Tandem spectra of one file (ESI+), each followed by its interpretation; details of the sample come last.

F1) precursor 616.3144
(105.034,0.31) <C7H5O+>
(145.101,0.26) <C11H13+>
(171.115,0.18) <C13H15+>
(197.132,0.22) <C15H17+>
(209.132,0.22) <C16H17+>
(211.148,0.21) <C16H19+>
(213.130,0.14)
(227.141,0.20) <C16H19O+>
(229.160,0.19)
(241.193,0.14)
(251.179,0.45) <C19H23+>
(257.152,0.24) <C17H21O2+>
(267.175,0.17)
(269.189,0.84) <C19H25O+>
(279.174,0.29) <C20H23O+>
(287.203,0.19)
(295.170,0.33) <C20H23O2+>
(297.183,1.00) <C20H25O2+>
(313.179,0.87) <C20H25O3+>
(314.183,0.18)
(315.196,0.38) <C20H27O3+>
(357.204,0.43) <C22H29O4+>
Call: Ion C33H46NO10+, likely [M+NH4]+ of C33H42O10; structure open. Retention 178 s.

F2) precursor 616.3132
(105.034,0.24) <C7H5O+>
(145.103,0.18)
(191.105,0.12)
(197.133,0.16)
(209.131,0.13) <C16H17+>
(211.149,0.26) <C16H19+>
(213.128,0.17) <C15H17O+>
(213.163,0.10) <C16H21+>
(227.143,0.21) <C16H19O+>
(241.193,0.13) <C18H25+>
(251.180,0.27) <C19H23+>
(257.150,0.14)
(269.190,0.66) <C19H25O+>
(279.176,0.14)
(295.170,0.26) <C20H23O2+>
(297.184,0.84) <C20H25O2+>
(298.187,0.10)
(313.180,1.00) <C20H25O3+>
(314.183,0.10)
(315.195,0.36) <C20H27O3+>
(357.205,0.25) <C22H29O4+>
(479.234,0.12)
Call: Ion C33H46NO10+, likely [M+NH4]+ of C33H42O10; structure open. Retention 173 s.

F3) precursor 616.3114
(105.034,0.27) <C7H5O+>
(145.100,0.13) <C11H13+>
(197.133,0.21)
(209.130,0.26)
(211.148,0.24) <C16H19+>
(213.127,0.12) <C15H17O+>
(227.141,0.32) <C16H19O+>
(241.195,0.16) <C18H25+>
(251.178,0.25) <C19H23+>
(257.151,0.23) <C17H21O2+>
(267.172,0.18) <C19H23O+>
(269.188,0.57) <C19H25O+>
(270.193,0.11)
(279.172,0.26) <C20H23O+>
(287.201,0.14) <C19H27O2+>
(295.170,0.23) <C20H23O2+>
(297.184,1.00) <C20H25O2+>
(313.179,0.84) <C20H25O3+>
(314.181,0.12)
(315.195,0.32) <C20H27O3+>
(357.202,0.28)
(437.232,0.12) <C27H33O5+ (loss of C6H13NO5)>
Call: Ion C33H46NO10+, likely [M+NH4]+ of C33H42O10; structure open. Retention 176 s.

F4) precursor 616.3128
(105.033,0.32) <C7H5O+>
(145.102,0.17)
(149.096,0.11) <C10H13O+>
(197.130,0.21)
(209.134,0.22)
(211.148,0.42) <C16H19+>
(213.125,0.21)
(227.142,0.24) <C16H19O+>
(229.156,0.14)
(241.192,0.16)
(251.179,0.42) <C19H23+>
(257.155,0.17)
(267.172,0.13) <C19H23O+>
(269.189,0.86) <C19H25O+>
(279.173,0.21) <C20H23O+>
(287.201,0.15) <C19H27O2+>
(295.169,0.33) <C20H23O2+>
(297.184,1.00) <C20H25O2+>
(298.187,0.14)
(313.179,0.64) <C20H25O3+>
(315.193,0.46) <C20H27O3+>
(357.206,0.26) <C22H29O4+>
Call: Ion C33H46NO10+, likely [M+NH4]+ of C33H42O10; structure open. Retention 175 s.

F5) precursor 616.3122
(105.034,0.28) <C7H5O+>
(145.103,0.16)
(163.113,0.09)
(191.108,0.11)
(197.130,0.28)
(209.128,0.10)
(211.112,0.09) <C15H15O+>
(211.148,0.25) <C16H19+>
(213.127,0.11) <C15H17O+>
(227.144,0.26)
(229.157,0.17) <C16H21O+>
(241.195,0.11) <C18H25+>
(251.178,0.33) <C19H23+>
(257.152,0.18) <C17H21O2+>
(267.175,0.17) <C19H23O+>
(269.190,0.78) <C19H25O+>
(279.177,0.10)
(295.170,0.36)
(297.182,1.00) <C20H25O2+>
(313.178,0.80) <C20H25O3+>
(315.198,0.40) <C23H25N+•>
(357.204,0.30) <C22H29O4+>
Call: Composition C33H46NO10+; not identified further. Retention 176 s.

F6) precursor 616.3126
(105.033,0.39) <C7H5O+>
(145.102,0.16)
(161.094,0.12)
(197.131,0.25) <C15H17+>
(209.131,0.18) <C16H17+>
(211.149,0.38) <C16H19+>
(213.126,0.14) <C15H17O+>
(215.145,0.13)
(227.141,0.19) <C16H19O+>
(229.160,0.17)
(241.195,0.21) <C18H25+>
(251.178,0.35) <C19H23+>
(257.152,0.20) <C17H21O2+>
(267.173,0.15) <C19H23O+>
(269.189,0.80) <C19H25O+>
(279.174,0.21) <C20H23O+>
(287.206,0.16)
(295.168,0.42) <C20H23O2+>
(297.183,1.00) <C20H25O2+>
(313.179,0.91) <C20H25O3+>
(315.193,0.52) <C20H27O3+>
(357.202,0.33)
Call: Ion C33H46NO10+, likely [M+NH4]+ of C33H42O10; structure open. Retention 175 s.

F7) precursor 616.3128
(105.033,0.45) <C7H5O+>
(145.103,0.12)
(163.113,0.17)
(173.096,0.16) <C12H13O+>
(197.134,0.18)
(209.132,0.15) <C16H17+>
(211.148,0.19) <C16H19+>
(213.161,0.11)
(227.141,0.27) <C16H19O+>
(241.194,0.12) <C18H25+>
(251.180,0.29) <C19H23+>
(257.150,0.20)
(267.173,0.14) <C19H23O+>
(269.188,0.81) <C19H25O+>
(279.175,0.18) <C20H23O+>
(295.170,0.38) <C20H23O2+>
(297.182,1.00) <C20H25O2+>
(298.188,0.16)
(313.180,0.85) <C20H25O3+>
(314.176,0.12) <C19H24NO3+>
(315.195,0.42) <C20H27O3+>
(357.207,0.23) <C25H27NO+•>
Call: Composition C33H46NO10+; not identified further. Retention 173 s.

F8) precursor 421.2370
(93.070,0.17) <C7H9+>
(119.085,0.14) <C9H11+>
(121.100,0.32)
(133.101,0.16)
(135.117,0.12) <C10H15+>
(159.116,0.10) <C12H15+>
(161.095,0.17) <C11H13O+>
(163.075,0.13) <C10H11O2+>
(163.114,0.10)
(173.095,0.15) <C12H13O+>
(173.130,0.12)
(187.149,0.17)
(197.131,0.12) <C15H17+>
(211.145,0.11)
(213.124,0.12)
(215.142,0.18) <C15H19O+>
(239.144,0.13)
(253.198,0.18)
(271.203,0.33) <C19H27O+ (loss of C8H6O3)>
(281.189,0.59) <C20H25O+ (loss of C7H8O3)>
(299.201,1.00) <C20H27O2+ (loss of C7H6O2)>
(300.204,0.14)
Call: Composition C27H33O4+; not identified further. Retention 178 s.

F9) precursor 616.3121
(105.033,0.23) <C7H5O+>
(145.101,0.08) <C11H13+>
(197.130,0.14) <C15H17+>
(199.145,0.10)
(209.129,0.14)
(211.148,0.13) <C16H19+>
(213.165,0.08)
(227.146,0.20)
(229.156,0.10) <C16H21O+>
(241.190,0.10)
(251.179,0.29) <C19H23+>
(257.152,0.16) <C17H21O2+>
(267.170,0.10)
(269.189,0.68) <C19H25O+>
(279.171,0.09)
(287.198,0.10) <C19H27O2+>
(295.167,0.38) <C20H23O2+>
(297.183,0.77) <C20H25O2+>
(298.188,0.09)
(313.179,1.00) <C20H25O3+>
(315.193,0.21) <C20H27O3+>
(357.205,0.24) <C22H29O4+>
Call: Ion C33H46NO10+, likely [M+NH4]+ of C33H42O10; structure open. Retention 172 s.

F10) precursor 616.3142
(105.033,0.30) <C7H5O+>
(145.103,0.17)
(161.093,0.17)
(173.094,0.25)
(191.106,0.23) <C12H15O2+>
(197.132,0.16) <C15H17+>
(199.144,0.14)
(209.135,0.19)
(211.144,0.18)
(227.140,0.30)
(229.156,0.15)
(241.194,0.18) <C18H25+>
(251.179,0.45) <C19H23+>
(257.153,0.30) <C17H21O2+>
(267.171,0.23)
(269.187,0.84)
(279.174,0.27) <C20H23O+>
(295.169,0.49) <C20H23O2+>
(297.183,1.00) <C20H25O2+>
(313.176,0.91)
(315.197,0.56) <C23H25N+•>
(357.208,0.28) <C25H27NO+•>
Call: Composition C33H46NO10+; not identified further. Retention 174 s.

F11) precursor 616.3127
(105.033,0.42) <C7H5O+>
(145.100,0.24)
(169.104,0.12)
(173.097,0.16)
(197.130,0.32)
(211.151,0.25)
(213.125,0.14)
(213.164,0.11) <C16H21+>
(227.143,0.23) <C16H19O+>
(251.177,0.35) <C19H23+>
(257.153,0.23) <C17H21O2+>
(267.170,0.11)
(269.189,0.91) <C19H25O+>
(270.195,0.13)
(279.172,0.22) <C20H23O+>
(295.169,0.32) <C20H23O2+>
(297.184,1.00) <C20H25O2+>
(298.184,0.14) <C12H28NO7+>
(313.179,0.96) <C20H25O3+>
(315.192,0.40) <C20H27O3+>
(357.201,0.20)
(391.226,0.14) <C26H31O3+>
Call: Ion C33H46NO10+, likely [M+NH4]+ of C33H42O10; structure open. Retention 174 s.

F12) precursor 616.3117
(105.033,0.30) <C7H5O+>
(145.101,0.18) <C11H13+>
(173.093,0.12)
(197.132,0.19) <C15H17+>
(199.150,0.13)
(209.134,0.20)
(211.144,0.17)
(213.127,0.16) <C15H17O+>
(227.140,0.27)
(241.197,0.17)
(251.178,0.34) <C19H23+>
(257.152,0.20) <C17H21O2+>
(267.174,0.12) <C19H23O+>
(269.190,0.74) <C19H25O+>
(270.190,0.12)
(279.174,0.22) <C20H23O+>
(287.200,0.11) <C19H27O2+>
(295.169,0.18) <C20H23O2+>
(297.184,1.00) <C20H25O2+>
(313.178,0.73) <C20H25O3+>
(315.193,0.39) <C20H27O3+>
(357.206,0.28) <C22H29O4+>
Call: Ion C33H46NO10+, likely [M+NH4]+ of C33H42O10; structure open. Retention 177 s.

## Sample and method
Source given for the study: eudicotyledons
Acquired on: Maxis II q-TOF
Preparation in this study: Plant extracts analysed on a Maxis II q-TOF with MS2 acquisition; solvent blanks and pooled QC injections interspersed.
Study: Various plant parts
Keywords: Euphorbia, LC-MS
